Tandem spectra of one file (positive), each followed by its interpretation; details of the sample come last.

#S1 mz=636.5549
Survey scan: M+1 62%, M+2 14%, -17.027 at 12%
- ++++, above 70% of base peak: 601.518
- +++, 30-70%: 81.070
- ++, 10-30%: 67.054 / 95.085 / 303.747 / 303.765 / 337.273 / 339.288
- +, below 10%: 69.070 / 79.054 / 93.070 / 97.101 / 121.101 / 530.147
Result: [M+NH4]+ of DG 18:1_18:2, C39H70O5 (rule-based lipid annotation). RT = 751 s Collision energy 40.
Annotated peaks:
  601.518 C39H69O4+ (loss of H2O + NH3)
  339.288 C21H39O3+
  337.273 C21H37O3+
  121.101 C9H13+
  97.101 C7H13+
  95.085 C7H11+
  93.070 C7H9+
  81.070 C6H9+
  79.054 C6H7+
  69.070 C5H9+
  67.054 C5H7+

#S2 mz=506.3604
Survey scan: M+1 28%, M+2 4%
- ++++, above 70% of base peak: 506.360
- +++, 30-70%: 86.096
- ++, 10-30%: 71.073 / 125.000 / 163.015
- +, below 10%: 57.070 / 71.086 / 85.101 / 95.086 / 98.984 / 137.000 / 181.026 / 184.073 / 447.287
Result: The ion is C26H53NO6P+. RT = 760 s Collision energy 40.
Annotated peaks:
  506.360 precursor
  447.287 C23H44O6P+ (loss of C3H9N)
  181.026 C5H10O5P+
  163.015 C5H8O4P+
  137.000 C3H6O4P+
  125.000 C2H6O4P+
  98.984 H4O4P+
  95.086 C7H11+
  86.096 C5H12N+
  85.101 C6H13+
  71.086 C5H11+
  57.070 C4H9+

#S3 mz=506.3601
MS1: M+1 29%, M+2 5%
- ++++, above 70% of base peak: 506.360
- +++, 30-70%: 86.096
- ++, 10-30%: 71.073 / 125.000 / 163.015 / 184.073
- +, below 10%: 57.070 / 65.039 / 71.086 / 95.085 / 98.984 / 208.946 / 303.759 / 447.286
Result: The ion is C26H53NO6P+. Class: Glycerophospholipids. RT = 746 s Collision energy 40.
Annotated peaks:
  506.360 precursor
  447.286 C23H44O6P+ (loss of C3H9N)
  163.015 C5H8O4P+
  125.000 C2H6O4P+
  98.984 H4O4P+
  95.085 C7H11+
  86.096 C5H12N+
  71.086 C5H11+
  65.039 C5H5+
  57.070 C4H9+

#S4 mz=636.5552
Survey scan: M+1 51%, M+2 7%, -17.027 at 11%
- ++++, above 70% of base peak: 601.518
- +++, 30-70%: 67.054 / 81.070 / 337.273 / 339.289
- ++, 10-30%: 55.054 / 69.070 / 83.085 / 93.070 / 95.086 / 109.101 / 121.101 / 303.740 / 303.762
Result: Head-group and chain ions give diacylglycerol: DG 18:1_18:2, C39H70O5, [M+NH4]+. RT = 755 s Collision energy 40.
Annotated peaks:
  601.518 C39H69O4+ (loss of H2O + NH3)
  339.289 C21H39O3+
  337.273 C21H37O3+
  121.101 C9H13+
  109.101 C8H13+
  95.086 C7H11+
  93.070 C7H9+
  83.085 C6H11+
  81.070 C6H9+
  69.070 C5H9+
  67.054 C5H7+
  55.054 C4H7+

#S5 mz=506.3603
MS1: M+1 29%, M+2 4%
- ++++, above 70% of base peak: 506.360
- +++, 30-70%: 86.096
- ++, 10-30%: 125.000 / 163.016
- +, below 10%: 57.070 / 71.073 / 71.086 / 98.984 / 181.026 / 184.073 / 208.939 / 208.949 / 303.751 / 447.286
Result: The ion is C26H53NO6P+. Class: Glycerophospholipids. RT = 756 s Collision energy 40.
Annotated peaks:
  506.360 precursor
  447.286 C23H44O6P+ (loss of C3H9N)
  181.026 C5H10O5P+
  163.016 C5H8O4P+
  125.000 C2H6O4P+
  98.984 H4O4P+
  86.096 C5H12N+
  71.086 C5H11+
  57.070 C4H9+

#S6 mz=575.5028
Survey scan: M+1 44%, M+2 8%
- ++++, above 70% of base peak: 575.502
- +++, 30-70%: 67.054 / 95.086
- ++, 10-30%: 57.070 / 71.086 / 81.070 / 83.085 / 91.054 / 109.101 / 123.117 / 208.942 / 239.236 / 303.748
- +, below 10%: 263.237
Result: The ion is C37H67O4+. RT = 756 s Collision energy 40.
Annotated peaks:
  575.502 precursor
  263.237 C18H31O+
  239.236 C16H31O+
  123.117 C9H15+
  109.101 C8H13+
  95.086 C7H11+
  91.054 C7H7+
  83.085 C6H11+
  81.070 C6H9+
  71.086 C5H11+
  67.054 C5H7+
  57.070 C4H9+

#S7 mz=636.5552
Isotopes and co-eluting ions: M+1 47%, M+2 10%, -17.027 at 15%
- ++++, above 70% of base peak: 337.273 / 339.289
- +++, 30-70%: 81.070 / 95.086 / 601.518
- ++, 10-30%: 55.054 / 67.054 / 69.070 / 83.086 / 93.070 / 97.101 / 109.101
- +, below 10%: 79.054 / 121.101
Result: Head-group and chain ions give diacylglycerol: DG 18:1_18:2, C39H70O5, [M+NH4]+. RT = 759 s Collision energy 40.
Annotated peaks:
  601.518 C39H69O4+ (loss of H2O + NH3)
  339.289 C21H39O3+
  337.273 C21H37O3+
  121.101 C9H13+
  109.101 C8H13+
  97.101 C7H13+
  95.086 C7H11+
  93.070 C7H9+
  83.086 C6H11+
  81.070 C6H9+
  79.054 C6H7+
  69.070 C5H9+
  67.054 C5H7+
  55.054 C4H7+

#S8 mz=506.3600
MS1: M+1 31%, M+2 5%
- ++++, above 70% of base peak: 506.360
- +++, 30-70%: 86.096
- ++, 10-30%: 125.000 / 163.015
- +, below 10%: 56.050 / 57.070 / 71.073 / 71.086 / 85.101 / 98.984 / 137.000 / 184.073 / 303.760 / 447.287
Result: The ion is C26H53NO6P+. Class: Glycerophospholipids. RT = 749 s Collision energy 40.
Annotated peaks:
  506.360 precursor
  447.287 C23H44O6P+ (loss of C3H9N)
  163.015 C5H8O4P+
  137.000 C3H6O4P+
  125.000 C2H6O4P+
  98.984 H4O4P+
  86.096 C5H12N+
  71.086 C5H11+
  57.070 C4H9+
  56.050 C3H6N+

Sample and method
Organism: Homo sapiens
MS platform: Thermo Q Exactive HF-X Orbitrap
Method: reversed phase C18, positive mode
Treatment: beta-glucan
Material: monocytes (cultured cells)
Sample: chromatography: Reversed phase; ACQUITY UPLC BEH C18 (100 x 2.1mm,1.7um); sample source: Cultured cells
Project: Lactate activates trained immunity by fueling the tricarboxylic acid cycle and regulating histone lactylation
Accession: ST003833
